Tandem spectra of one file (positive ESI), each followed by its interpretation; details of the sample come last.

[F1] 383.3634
72.0812  4343 C4H10N+ / 75.9159  556 / 76.0038  547 / 86.0966  2419 C5H12N+ / 91.8884  1467 / 91.8910  793 / 118.0865  2136 C5H12NO2+ / 127.1234  664 C7H15N2+ / 128.1074  9546 C7H14NO+ / 132.1024  994 C6H14NO2+ / 144.9134  716 / 145.1340  10000 C7H17N2O+ / 310.3110  2979 C20H40NO+ loss of C3H7NO / 319.8017  610 / 327.3385  1192 C20H43N2O+ loss of C3H4O / 348.7226  716 / 370.3492  601 / 383.3633  3225 C23H47N2O2+ (precursor)
-> Ion C23H47N2O2+, likely [M+H]+ of C23H46N2O2; structure open. Estimated probability 0.94. It comes off at 6.3 min.
Ranked candidates for C23H46N2O2 [M+H]+: CCCCCCCCCCCCCCCC(=O)NCCCCNC(=O)CC (in silico): 0.17; other: 0.83

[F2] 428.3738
72.0811  1176 C4H10N+ / 86.0966  9253 C5H12N+ / 87.0999  466 / 118.0865  649 C5H12NO2+ / 146.1179  10000 C7H16NO2+ / 147.1211  732 / 350.3416  797 C23H44NO+ loss of C2H6O3 / 410.3633  834 C25H48NO3+ loss of H2O / 411.3670  330
-> The ion is C25H50NO4+. Likely class: Carboxylic acids and derivatives. Estimated probability 1.00. It comes off at 6.5 min.

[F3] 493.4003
120.0811  6538 C8H10N+ / 121.0845  475 / 165.0911  309 / 166.0865  10000 C9H12NO2+ / 167.0898  815 / 384.3268  325 / 430.3319  2073 C27H44NO3+ loss of C2H9NO / 431.3348  578
-> Tentative composition C29H53N2O4+. Likely class: Carboxylic acids and derivatives. Estimated probability 0.82. It comes off at 6.0 min.

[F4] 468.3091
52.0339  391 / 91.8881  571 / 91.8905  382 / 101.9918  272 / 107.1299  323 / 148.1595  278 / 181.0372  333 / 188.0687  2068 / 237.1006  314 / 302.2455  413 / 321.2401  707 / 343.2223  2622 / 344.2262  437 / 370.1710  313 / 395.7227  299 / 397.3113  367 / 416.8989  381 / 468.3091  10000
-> Unassigned. It comes off at 5.7 min.

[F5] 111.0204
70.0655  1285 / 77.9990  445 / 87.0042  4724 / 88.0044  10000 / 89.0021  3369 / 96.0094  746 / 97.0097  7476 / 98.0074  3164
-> Not annotated. It comes off at 6.0 min.

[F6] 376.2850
57.0704  355 C4H9+ / 89.0598  1243 / 90.9767  550 / 95.0856  388 C7H11+ / 120.0811  10000 C8H10N+ / 121.0846  861 / 133.0862  546 / 166.0865  7808 C9H12NO2+ / 167.0899  772 / 195.1234  761
-> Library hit: N-Tetradecanoylphenylalanine; C23H37NO3; [M+H]+; CCCCCCCCCCCCCC(=O)NC(Cc1ccccc1)C(=O)O. Chain, branch and double-bond positions are not determined. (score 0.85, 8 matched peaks). It comes off at 6.4 min.

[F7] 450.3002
67.0546  382 / 81.0701  525 C6H9+ / 91.0543  679 C7H7+ / 91.8898  384 / 93.0700  573 C7H9+ / 105.0701  635 C8H9+ / 119.0858  422 C9H11+ / 120.0811  10000 C8H10N+ / 121.0846  665 / 131.0860  1115 C10H11+ / 133.1015  362 C10H13+ / 145.1018  538 C11H13+ / 147.1170  407 C11H15+ / 166.0865  4734 C9H12NO2+ / 167.0896  508 / 201.1644  508 C15H21+ / 267.2111  390 C20H27+ / 285.2216  436 C20H29O+
-> C29H39NO3, seen as [M+H]+: FA 20:5 amide of phenylalanine. Class: N-acyl amide. It comes off at 6.3 min.

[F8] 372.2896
62.0605  10000 C2H8NO+ / 67.0546  2262 C5H7+ / 69.0703  868 C5H9+ / 79.0545  1364 C6H7+ / 81.0702  2305 C6H9+ / 91.0543  1660 C7H7+ / 93.0700  2632 C7H9+ / 95.0856  1713 C7H11+ / 105.0701  1310 C8H9+ / 107.0858  1479 C8H11+ / 117.0701  1203 C9H9+ / 119.0859  1567 C9H11+ / 121.1015  1431 C9H13+ / 131.0861  2014 C10H11+ / 133.1017  1204 C10H13+ / 145.1017  1230 C11H13+ / 159.1169  874 C12H15+ / 171.1170  865 C13H15+
-> Level 3: NAE 22:6 | C24H37NO2 | [M+H]+. It comes off at 5.9 min.

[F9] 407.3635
72.0447  348 / 86.0965  4282 C5H12N+ / 87.0999  301 / 90.9766  633 / 128.1073  4314 C7H14NO+ / 145.1339  10000 C7H17N2O+ / 146.1372  461 / 341.2064  1489 / 348.3266  306 / 355.2645  458 / 365.3528  390 / 407.3636  2313 C25H47N2O2+ (precursor)
-> Ion C25H47N2O2+, likely [M+H]+ of C25H46N2O2; structure open. Likely class: Carboximidic acids and derivatives. Estimated probability 0.93. It comes off at 6.0 min.

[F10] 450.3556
84.0662  651 / 84.1207  620 / 85.0031  548 / 120.0810  6196 C8H10N+ / 149.0240  1689 / 166.0866  2869 C9H12NO2+ / 176.1849  685 / 184.8897  1346 / 225.2719  746 / 246.9453  861 / 275.2385  828 / 450.3554  10000 C25H49NNaO4+ (precursor)
-> Ion C25H49NNaO4+, likely [M+Na]+ of C25H49NO4; structure open. This ion alone may not settle the call. Estimated probability 0.92. It comes off at 6.5 min.

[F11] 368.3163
58.0656  5820 C3H8N+ / 72.0811  515 C4H10N+ / 83.0860  557 C6H11+ / 86.0967  842 C5H12N+ / 95.0857  910 C7H11+ / 97.1016  659 C7H13+ / 104.0708  10000 C4H10NO2+ / 132.1025  665 C6H14NO2+ / 135.1175  674 C10H15+ / 148.1886  551 / 184.8896  1010 / 187.1804  601 / 209.0787  589 / 365.8476  724
-> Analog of FA 18:1 amide of norvaline; mass difference -14.0157, -CH2. Ion C22H42NO3+, neutral C22H41NO3. Reads as one CH2 fewer (demethylated form or lower homolog). The link is tentative. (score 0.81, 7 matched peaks). It comes off at 6.7 min.

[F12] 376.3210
81.0701  3574 C6H9+ / 95.0856  3730 C7H11+ / 107.0857  1558 C8H11+ / 109.1014  3323 C8H13+ / 121.1015  2440 C9H13+ / 123.1171  1321 C9H15+ / 129.0187  1250 / 135.1172  4353 C10H15+ / 149.1328  4414 C11H17+ / 163.1482  2896 C12H19+ / 177.1643  2190 C13H21+ / 195.1387  1938 C12H19O2+ / 209.1540  1786 C13H21O2+ / 263.2005  1677 C17H27O2+ / 323.2744  1604 C24H35+ loss of 2 H2O + NH3 / 341.2842  2285 C24H37O+ loss of H2O + NH3 / 359.2949  10000 C24H39O2+ loss of NH3 / 360.2982  2900
-> The ion is C24H42NO2+. Likely class: Steroids and steroid derivatives. Estimated probability 1.00. It comes off at 5.8 min.

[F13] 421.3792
80.9480  1061 / 86.0603  590 C4H8NO+ / 86.0966  8120 C5H12N+ / 89.0598  1212 / 90.9768  1582 / 95.0857  750 C7H11+ / 97.0651  461 C6H9O+ / 133.0864  943 / 142.1230  4209 C8H16NO+ / 159.1494  10000 C8H19N2O+ / 160.1529  785 / 207.0919  433 / 226.9524  456 / 239.1492  535 / 348.3266  573 C23H42NO+ loss of C3H7NO / 365.3533  1361 C23H45N2O+ loss of C3H4O / 366.3572  504 / 421.3796  3113 C26H49N2O2+ (precursor)
-> Ion C26H49N2O2+, likely [M+H]+ of C26H48N2O2; structure open. Estimated probability 0.91. It comes off at 6.3 min.

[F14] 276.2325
57.0704  359 C4H9+ (piece *CCCC) / 71.0859  643 C5H11+ (piece *CCCCC) / 81.0701  403 C6H9+ / 85.1014  384 C6H13+ / 95.0857  467 C7H11+ / 105.0701  10000 C8H9+ / 106.0735  825 / 122.0968  8359 C8H12N+ (piece *NCCc1ccccc1) / 123.1001  677 / 276.2325  5781 C18H30NO+ (precursor)
-> [M+H]+, C18H29NO, CCCCCCCCCC(=O)NCCc1ccccc1, phenylethylamide 275 [level 2]. Compound class: Lipids and lipid-like molecules / Fatty Acyls. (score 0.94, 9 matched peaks). It comes off at 5.7 min.

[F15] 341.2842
81.0701  1716 C6H9+ / 85.0650  1174 C5H9O+ / 95.0856  2035 C7H11+ / 107.0857  1060 C8H11+ / 109.1014  1438 C8H13+ / 121.1015  1400 C9H13+ / 135.1172  2211 C10H15+ / 145.1016  1138 C11H13+ / 147.1171  1223 C11H15+ / 149.1327  1172 C11H17+ / 159.1171  1705 C12H15+ / 161.1326  1109 C12H17+ / 187.1485  1111 C14H19+ / 213.1642  2085 C16H21+ / 227.1797  1804 C17H23+ / 323.2737  10000 C24H35+ loss of H2O / 324.2769  3599 / 341.2842  7979 C24H37O+ (precursor)
-> The ion is C24H37O+. Likely class: Steroids and steroid derivatives. Estimated probability 1.00. May be an in-source fragment of F12. It comes off at 5.7 min.

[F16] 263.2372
57.0704  1741 C4H9+ / 67.0546  3994 C5H7+ / 81.0701  7471 C6H9+ / 93.0700  1887 C7H9+ / 95.0856  8877 C7H11+ / 105.0702  1511 C8H9+ / 107.0858  1946 C8H11+ / 109.1015  4795 C8H13+ / 119.0858  1730 C9H11+ / 121.1015  2712 C9H13+ / 123.1171  3140 C9H15+ / 133.1017  2126 C10H13+ / 135.1172  1528 C10H15+ / 147.1172  1624 C11H15+ / 149.1326  1949 C11H17+ / 161.1328  2444 C12H17+ / 245.2267  5908 C18H29+ loss of H2O / 263.2372  10000 C18H31O+ (precursor)
-> The ion is C18H31O+. Estimated probability 1.00. It comes off at 5.6 min.

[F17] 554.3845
81.0701  552 C6H9+ / 91.8889  493 / 95.0858  464 C7H11+ / 107.0857  481 C8H11+ / 109.1016  736 C8H13+ / 120.0811  7319 C8H10N+ / 121.0846  426 / 121.1017  538 C9H13+ / 135.1173  477 C10H15+ / 180.1024  10000 C10H14NO2+ / 181.1059  915 / 185.1335  457 C14H17+ / 211.1489  648 C16H19+ / 215.1796  366 C16H23+ / 241.1956  401 C18H25+ / 321.2579  1272 C24H33+ / 339.2689  1448 C24H35O+ / 518.3650  1240 C34H48NO3+ loss of 2 H2O
-> Level 3: related to the [M+H]+ ion of Phenylalanine conjugated chenodeoxycholic acid, CC(CCC(=O)NC(Cc1ccccc1)C(=O)O)C1CCC2C3C(O)CC4CC(O)CCC4(C)C3CCC12C, with +CH2 (+14.0157 Da). Likely C34H51NO5, observed as [M+H]+. Likely change: one more CH2 (methylated form or homolog). Treat the relationship as a lead only. It comes off at 5.6 min.

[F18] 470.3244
89.0599  393 / 90.0632  84 / 120.0813  95 C8H10N+ / 133.0864  148 / 134.0895  83 / 155.0110  75 / 177.0555  131 C10H9O3+ / 188.0687  1925 C9H11NNaO2+ / 189.0718  198 / 283.1755  96 / 284.1787  66 / 304.2617  261 C18H35NNaO+ / 323.2561  551 C18H36NaO3+ / 324.2599  100 / 345.2387  331 / 397.2718  76 / 452.3157  132 C27H43NNaO3+ loss of H2O / 470.3246  10000 C27H45NNaO4+ (precursor)
-> Ion C27H45NNaO4+, likely [M+Na]+ of C27H45NO4; structure open. Estimated probability 0.91. It comes off at 6.0 min.

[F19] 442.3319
67.0546  621 C5H7+ / 79.0545  780 C6H7+ / 81.0701  782 C6H9+ / 86.0966  10000 C5H12N+ / 87.0999  795 / 91.0543  829 C7H7+ / 93.0699  786 C7H9+ / 95.0856  797 C7H11+ / 105.0700  851 C8H9+ / 107.0857  638 C8H11+ / 119.0859  993 C9H11+ / 131.0858  629 C10H11+ / 132.1023  4287 C6H14NO2+ / 133.1016  763 C10H13+ / 145.1014  804 C11H13+ / 171.1169  725 C13H15+ / 373.2126  710 / 374.2151  3130
-> Ion C28H44NO3+, likely [M+H]+ of C28H43NO3; structure open. Likely class: Carboxylic acids and derivatives. Estimated probability 0.92. It comes off at 6.5 min.

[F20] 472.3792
81.0701  461 C6H9+ / 85.0650  375 / 86.0966  8472 C5H12N+ / 87.0999  425 / 95.0857  577 C7H11+ / 107.0857  385 C8H11+ / 121.1015  444 C9H13+ / 132.1023  10000 C6H14NO2+ / 133.1057  557 / 135.1172  473 C10H15+ / 149.1330  359 C11H17+ / 159.1171  396 C12H15+ / 213.1640  305 C16H21+ / 323.2734  1039 C24H35+ / 341.2834  602 C24H37O+ / 431.2243  385 / 472.3781  1127 C30H50NO3+ (precursor)
-> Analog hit: FA 18:1 amide of leucine | [M+H]+ | delta +76.0313 | +C6H4. Formula C30H49NO3, [M+H]+. The formula is firmer than the structure. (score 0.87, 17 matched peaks). It comes off at 5.8 min.

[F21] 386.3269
58.0657  5928 C3H8N+ / 69.0703  404 C5H9+ / 83.0857  306 / 89.0599  318 / 104.0708  10000 C4H10NO2+ / 368.3161  1122 C22H42NO3+ loss of H2O / 369.3191  310
-> The ion is C22H44NO4+. Likely class: Carboxylic acids and derivatives. Estimated probability 1.00. It comes off at 5.6 min.

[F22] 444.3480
67.0546  706 C5H7+ / 81.0703  992 C6H9+ / 86.0966  10000 C5H12N+ / 91.8895  606 / 95.0857  956 C7H11+ / 107.0857  983 C8H11+ / 109.1015  1166 C8H13+ / 121.1017  731 C9H13+ / 131.0860  597 C10H11+ / 132.1023  6362 C6H14NO2+ / 133.1015  833 C10H13+ / 147.1171  625 C11H15+ / 159.1171  685 C12H15+ / 165.0913  2009 C10H13O2+ / 229.2218  558 / 238.1255  553 / 376.2320  1242 / 427.6989  579
-> Ion C28H46NO3+, likely [M+H]+ of C28H45NO3; structure open. Estimated probability 0.92. It comes off at 6.7 min.

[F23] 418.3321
67.0547  804 C5H7+ / 71.0858  711 C5H11+ / 81.0701  1039 C6H9+ / 86.0966  10000 C5H12N+ / 91.8894  765 / 93.0700  948 C7H9+ / 95.0857  1418 C7H11+ / 101.0599  809 C5H9O2+ / 111.0443  1277 C6H7O2+ / 119.0859  1070 C9H11+ / 121.1015  726 C9H13+ / 129.0551  1075 C6H9O3+ / 131.0860  793 C10H11+ / 132.1023  5752 C6H14NO2+ / 133.1017  1208 C10H13+ / 201.1130  1495 / 203.1799  1028 C15H23+ / 269.2273  750 C20H29+
-> Ion C26H44NO3+, likely [M+H]+ of C26H43NO3; structure open. Likely class: Carboxylic acids and derivatives. Estimated probability 0.91. It comes off at 6.6 min.

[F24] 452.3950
89.0598  10000 / 90.0633  466 / 120.0811  2329 / 133.0863  6182 / 134.0898  475 / 151.0970  526 C6H15O4+ / 166.0865  1661 / 177.1128  688 / 195.1237  491 C8H19O5+ / 239.1491  7354 C10H23O6+ / 240.1524  833
-> The ion is C24H54NO6+. Likely class: Organooxygen compounds. Estimated probability 0.99. It comes off at 6.6 min.

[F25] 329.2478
67.0546  2019 C5H7+ / 81.0701  3096 C6H9+ / 91.0543  1707 C7H7+ / 93.0700  2676 C7H9+ / 95.0856  2849 C7H11+ / 107.0857  2057 C8H11+ / 109.1014  2152 C8H13+ / 119.0858  1980 C9H11+ / 121.1014  2859 C9H13+ / 131.0858  2059 C10H11+ / 133.1015  2546 C10H13+ / 135.1172  1908 C10H15+ / 145.1015  2050 C11H13+ / 147.1171  2089 C11H15+ / 159.1170  1560 C12H15+ / 161.1326  2042 C12H17+ / 187.1486  1606 C14H19+ / 329.2478  10000 C22H33O2+ (precursor)
-> The ion is C22H33O2+. Estimated probability 1.00. It comes off at 6.5 min.

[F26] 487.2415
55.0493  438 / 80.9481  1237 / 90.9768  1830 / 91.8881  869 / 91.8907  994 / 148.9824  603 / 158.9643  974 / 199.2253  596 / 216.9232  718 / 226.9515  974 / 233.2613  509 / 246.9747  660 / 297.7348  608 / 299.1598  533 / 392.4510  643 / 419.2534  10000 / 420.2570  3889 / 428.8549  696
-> Unknown. It comes off at 6.2 min.

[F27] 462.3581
90.9768  363 / 120.0811  10000 C8H10N+ / 121.0844  820 / 163.0757  407 C10H11O2+ / 165.0912  462 C10H13O2+ / 180.1023  9580 C10H14NO2+ / 181.1058  1224 / 444.3478  412 C28H46NO3+ loss of H2O
-> Ion C28H48NO4+, likely [M+H]+ of C28H47NO4; structure open. Estimated probability 0.98. It comes off at 6.4 min.
Ranked candidates for C28H47NO4 [M+H]+: CCCCCCC(O)CCCCCCCCCCC(=O)NC(Cc1ccccc1)C(=O)OC (in silico): 0.13; CCCCCCCCCCCCCCCC(O)CC(=O)NC(Cc1ccccc1)C(=O)OC (in silico): 0.05; other: 0.82

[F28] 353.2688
69.0702  1118 C5H9+ / 71.0859  3037 C5H11+ / 81.0701  1925 C6H9+ / 95.0856  1581 C7H11+ / 99.0805  2354 C6H11O+ / 109.0650  1467 C7H9O+ / 109.1014  853 C8H13+ / 119.0858  1002 C9H11+ / 133.1015  943 C10H13+ / 147.1171  757 C11H15+ / 165.1276  6255 C11H17O+ / 177.1277  758 C12H17O+ / 209.1903  2196 C14H25O+ / 289.2528  2542 C20H33O+ loss of CH2O2 + H2O / 317.2477  8877 C21H33O2+ loss of 2 H2O / 318.2512  2367 / 335.2582  10000 C21H35O3+ loss of H2O / 336.2616  2380
-> Ion C21H37O4+, likely [M+H]+ of C21H36O4; structure open. Estimated probability 0.92. It comes off at 5.7 min.

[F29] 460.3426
81.0700  769 C6H9+ / 90.9767  574 / 91.8894  1223 / 109.1017  482 C8H13+ / 119.0858  3118 C9H11+ / 120.0811  10000 C8H10N+ / 121.0844  702 / 135.0808  1442 C9H11O+ / 137.0964  536 C9H13O+ / 165.0914  2532 C10H13O2+ / 174.9791  443 / 180.1023  8076 C10H14NO2+ / 181.1053  861 / 221.8426  493 / 230.2599  467 / 254.7238  476 / 382.3105  754 C26H40NO+ loss of C2H6O3 / 419.2544  1240
-> The ion is C28H46NO4+. Estimated probability 0.98. It comes off at 6.2 min.

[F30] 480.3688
81.0702  864 C6H9+ / 89.0598  3914 / 95.0857  900 C7H11+ / 105.0702  622 C8H9+ / 109.1015  788 C8H13+ / 133.0865  1890 / 135.1172  745 C10H15+ / 147.1172  726 C11H15+ / 161.1326  619 C12H17+ / 195.1387  608 C12H19O2+ / 215.1800  961 C16H23+ / 247.1692  776 C16H23O2+ / 275.2009  610 C18H27O2+ / 283.1757  1124 / 339.2681  1121 / 345.2382  1780 / 357.2790  10000 / 358.2825  2335
-> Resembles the [M+NH4]+ spectrum of ChenoDeoxyCholic acid (CC(CCC(=O)O)C1CCC2C3C(O)CC4CC(O)CCC4(C)C3CCC12C, m/z 410.3265); the precursor differs by +C4H6O. So [M+NH4]+ of C28H46O5. The scaffold is a hypothesis. It comes off at 6.2 min.

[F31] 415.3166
57.0705  1182 C4H9+ / 81.0703  1083 C6H9+ / 90.0551  10000 C3H8NO2+ / 95.0858  1135 C7H11+ / 101.0711  2493 C4H9N2O+ / 119.0859  3186 C9H11+ / 121.1018  1082 C9H13+ / 147.0768  6709 C5H11N2O3+ / 165.0915  1302 C10H13O2+ / 233.2270  1110 C17H29+ / 251.2378  1313 C17H31O+ / 280.2638  5454 C18H34NO+ / 281.2679  994 / 298.2745  5825 C18H36NO2+ / 299.2784  1544 / 308.2593  916 C19H34NO2+ / 326.2693  7847 C19H36NO3+ loss of C3H7NO2 / 327.2726  1952
-> Ion C22H43N2O5+, likely [M+H]+ of C22H42N2O5; structure open. Estimated probability 0.95. It comes off at 5.6 min.

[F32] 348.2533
57.0704  493 C4H9+ / 95.0855  447 C7H11+ / 109.1014  373 C8H13+ / 120.0811  10000 C8H10N+ / 121.0844  1003 / 166.0865  7334 C9H12NO2+ / 167.0900  848 / 169.0867  312
-> C21H33NO3, seen as [M+H]+. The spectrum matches N-Dodecanoylphenylalanine, CCCCCCCCCCCC(=O)NC(Cc1ccccc1)C(=O)O (MSI level 2). Chain isomers are possible. It comes off at 5.8 min.

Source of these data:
Source: Homo sapiens
Mass spectrometer: Q Exactive
Preparation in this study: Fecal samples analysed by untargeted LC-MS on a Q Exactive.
Material: feces
Clinical group: inflammatory bowel disease
Study: IBD Stool Samples Metabolomics
Tags: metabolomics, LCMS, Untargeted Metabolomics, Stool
